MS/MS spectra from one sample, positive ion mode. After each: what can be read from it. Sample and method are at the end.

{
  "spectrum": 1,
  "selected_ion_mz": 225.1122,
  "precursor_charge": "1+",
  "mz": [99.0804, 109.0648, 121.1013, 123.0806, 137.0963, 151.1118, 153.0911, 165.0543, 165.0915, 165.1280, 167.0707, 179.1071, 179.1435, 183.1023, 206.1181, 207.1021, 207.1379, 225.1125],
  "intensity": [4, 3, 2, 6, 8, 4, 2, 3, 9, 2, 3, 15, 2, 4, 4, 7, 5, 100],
  "label": ["C6H11O+", "C7H9O+", "C9H13+", "C8H11O+", "C9H13O+", "C10H15O+", "C9H13O2+", "C9H9O3+", "C10H13O2+", "", "C9H11O3+", "C11H15O2+", "", "C10H15O3+", "", "C12H15O3+", "", "precursor"]
}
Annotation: Likely formula C12H16O4 ([M+H]+, ion C12H17O4+). Estimated probability 0.83. Elutes at 3.8 min.

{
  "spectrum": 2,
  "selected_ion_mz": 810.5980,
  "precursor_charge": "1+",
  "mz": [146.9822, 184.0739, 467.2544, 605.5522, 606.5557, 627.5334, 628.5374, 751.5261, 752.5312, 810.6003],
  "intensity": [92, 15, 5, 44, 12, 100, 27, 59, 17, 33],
  "label": ["C2H5NaO4P+", "", "C23H41NaO6P+", "C39H73O4+", "", "", "", "C41H77NaO8P+", "", "precursor"]
}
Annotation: Ion formula C44H86NNaO8P+; adduct and structure open. Estimated probability 0.94. Elutes at 22.2 min.

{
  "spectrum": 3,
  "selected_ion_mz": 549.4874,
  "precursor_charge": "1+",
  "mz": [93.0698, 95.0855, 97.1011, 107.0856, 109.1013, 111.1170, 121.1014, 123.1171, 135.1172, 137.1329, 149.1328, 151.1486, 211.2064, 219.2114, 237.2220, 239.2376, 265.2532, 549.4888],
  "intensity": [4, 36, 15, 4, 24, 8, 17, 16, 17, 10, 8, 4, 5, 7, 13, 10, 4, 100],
  "label": ["C7H9+", "C7H11+", "C7H13+", "C8H11+", "C8H13+", "C8H15+", "C9H13+", "C9H15+", "C10H15+", "C10H17+", "C11H17+", "C11H19+", "C14H27O+", "C16H27+", "C16H29O+", "C16H31O+", "C18H33O+", "precursor"]
}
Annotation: Likely formula C35H66O5 ([M+H-H2O]+, ion C35H65O4+). Estimated probability 0.92. Elutes at 22.3 min.

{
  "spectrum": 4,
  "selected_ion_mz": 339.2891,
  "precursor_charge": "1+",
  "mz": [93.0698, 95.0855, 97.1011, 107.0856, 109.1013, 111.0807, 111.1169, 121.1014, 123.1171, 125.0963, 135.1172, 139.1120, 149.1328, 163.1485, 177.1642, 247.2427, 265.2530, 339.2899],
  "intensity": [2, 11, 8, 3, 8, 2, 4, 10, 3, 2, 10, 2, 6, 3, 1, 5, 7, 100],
  "label": ["C7H9+", "C7H11+", "C7H13+", "C8H11+", "C8H13+", "C7H11O+", "C8H15+", "C9H13+", "C9H15+", "C8H13O+", "C10H15+", "C9H15O+", "C11H17+", "C12H19+", "C13H21+", "C18H31+", "C18H33O+", "precursor"]
}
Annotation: Ion formula C21H39O3+; adduct and structure open. May be an in-source fragment. Estimated probability 1.00. Elutes at 23.4 min.

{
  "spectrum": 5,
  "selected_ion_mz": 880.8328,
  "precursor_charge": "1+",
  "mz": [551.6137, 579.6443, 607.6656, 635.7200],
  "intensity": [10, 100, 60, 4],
  "label": ["C38H79O+", "C40H83O+", "", ""]
}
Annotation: Ion formula C55H110NO6+; adduct and structure open. Estimated probability 0.98. Elutes at 29.6 min.

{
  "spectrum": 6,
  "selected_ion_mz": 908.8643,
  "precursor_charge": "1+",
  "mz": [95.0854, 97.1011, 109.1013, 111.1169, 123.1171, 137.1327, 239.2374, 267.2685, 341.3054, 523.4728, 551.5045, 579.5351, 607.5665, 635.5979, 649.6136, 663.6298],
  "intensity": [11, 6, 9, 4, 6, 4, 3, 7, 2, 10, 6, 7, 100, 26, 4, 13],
  "label": ["C7H11+", "C7H13+", "C8H13+", "C8H15+", "C9H15+", "", "", "C18H35O+", "", "C33H63O4+", "C35H67O4+", "C37H71O4+", "C39H75O4+", "C41H79O4+", "C42H81O4+", "C43H83O4+"]
}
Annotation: Lipid: TG 54:0 (C57H110O6, [M+NH4]+). Elutes at 30.5 min.

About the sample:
Organism or sample type: Homo sapiens
Acquired on: LTQ Orbitrap Velos
Preparation in this study: Lipids extracted from cell monolayers by chloroform/methanol (MPLEx); lipid phase analysed by LC-MS/MS on an LTQ Orbitrap Velos, positive mode.
Treatment: Ebola virus infection
Method: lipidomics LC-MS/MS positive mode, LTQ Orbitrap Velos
Extract: chloroform/methanol lipid phase (MPLEx)
Time: 0 h
Material: hepatocarcinoma cell line cells
Title: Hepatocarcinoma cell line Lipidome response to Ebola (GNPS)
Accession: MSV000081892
